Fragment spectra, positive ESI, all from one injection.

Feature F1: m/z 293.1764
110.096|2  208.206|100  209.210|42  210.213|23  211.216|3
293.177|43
No annotation. Elutes at 3.9 min.

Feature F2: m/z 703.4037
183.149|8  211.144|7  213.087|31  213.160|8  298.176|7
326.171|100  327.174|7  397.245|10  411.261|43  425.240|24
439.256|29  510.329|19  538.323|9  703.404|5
C35H55N6O9+; most likely C35H54N6O9 as [M+H]+. No structure assigned. Estimated probability 0.98. Elutes at 4.0 min.
Fragment ions: 183.149: C10H19N2O+; 211.144: C11H19N2O2+; 213.087: C9H13N2O4+; 213.160: C11H21N2O2+; 298.176: C14H24N3O4+; 326.171: C15H24N3O5+; 425.240: C20H33N4O6+; 439.256: C21H35N4O6+; 510.329: C25H44N5O6+; 538.323: C26H44N5O7+; 703.404: C35H55N6O9+ precursor

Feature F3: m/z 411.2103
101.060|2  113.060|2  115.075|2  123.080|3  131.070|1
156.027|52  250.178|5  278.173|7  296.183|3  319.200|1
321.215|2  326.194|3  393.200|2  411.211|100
C18H32N2NaO7+; most likely C18H32N2O7 as [M+Na]+. No structure assigned. Estimated probability 0.98. Elutes at 4.5 min.
Fragment ions: 123.080: C8H11O+; 156.027: C4H7NNaO4+; 250.178: C13H25NNaO2+; 278.173: C14H25NNaO3+; 296.183: C14H27NNaO4+; 326.194: C15H29NNaO5+ (C3H3NO2 lost); 393.200: C18H30N2NaO6+ (H2O lost); 411.211: C18H32N2NaO7+ precursor

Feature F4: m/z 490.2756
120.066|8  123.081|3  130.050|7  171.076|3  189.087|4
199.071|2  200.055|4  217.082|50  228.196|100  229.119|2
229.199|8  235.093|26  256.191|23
Ion formula C22H40N3O9+; adduct and structure open. Estimated probability 1.00. Elutes at 4.5 min.
Fragment ions: 120.066: C4H10NO3+; 130.050: C5H8NO3+; 200.055: C8H10NO5+; 217.082: C8H13N2O5+; 228.196: C13H26NO2+; 235.093: C8H15N2O6+; 256.191: C14H26NO3+

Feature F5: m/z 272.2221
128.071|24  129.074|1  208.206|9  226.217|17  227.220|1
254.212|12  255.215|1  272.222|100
C15H30NO3+; most likely C15H29NO3 as [M+H]+. No structure assigned. Class: Carboxylic acids and derivatives. Estimated probability 0.99. Elutes at 4.1 min.
Fragment ions: 128.071: C6H10NO2+; 208.206: C14H26N+ (CH2O2 + H2O lost); 226.217: C14H28NO+ (CH2O2 lost); 254.212: C15H28NO2+ (H2O lost); 272.222: C15H30NO3+ precursor

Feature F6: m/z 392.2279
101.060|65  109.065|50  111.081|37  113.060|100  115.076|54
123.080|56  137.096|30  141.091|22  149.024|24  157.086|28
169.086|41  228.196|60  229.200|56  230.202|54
Ion formula C18H34NO8+; adduct and structure open. Estimated probability 0.97. Elutes at 4.5 min.
Fragment ions: 101.060: C5H9O2+; 109.065: C7H9O+; 111.081: C7H11O+; 113.060: C6H9O2+; 115.076: C6H11O2+; 123.080: C8H11O+; 137.096: C9H13O+; 141.091: C8H13O2+; 149.024: C8H5O3+; 157.086: C8H13O3+; 169.086: C9H13O3+; 228.196: C13H26NO2+; 230.202: C17H26+•

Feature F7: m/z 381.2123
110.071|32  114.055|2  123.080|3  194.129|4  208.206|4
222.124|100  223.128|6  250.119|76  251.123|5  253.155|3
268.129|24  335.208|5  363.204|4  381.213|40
C18H29N4O5+; most likely C18H28N4O5 as [M+H]+. No structure assigned. Class: Carboxylic acids and derivatives. Estimated probability 0.99. Elutes at 3.9 min.
Fragment ions: 110.071: C5H8N3+; 208.206: C14H26N+; 222.124: C11H16N3O2+; 250.119: C12H16N3O3+; 268.129: C12H18N3O4+; 335.208: C17H27N4O3+ (CH2O2 lost); 363.204: C18H27N4O4+ (H2O lost); 381.213: C18H29N4O5+ precursor

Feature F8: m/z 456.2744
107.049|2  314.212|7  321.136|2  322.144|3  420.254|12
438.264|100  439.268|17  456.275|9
Ion formula C27H38NO5+; adduct and structure open. Estimated probability 1.00. Elutes at 4.4 min.
Fragment ions: 314.212: C20H28NO2+; 420.254: C27H34NO3+ (2 H2O lost); 438.264: C27H36NO4+ (H2O lost); 456.275: C27H38NO5+ precursor

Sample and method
Sample origin: Pseudomonas sp. OV286
Instrument: Q Exactive
Method: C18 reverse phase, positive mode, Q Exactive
Extract: methanol-water (1:1)
Strain: Pseudomonas sp. OV286
Medium: R2A
Material: culture supernatant
Data set: Populus trees 153 microbial isolates
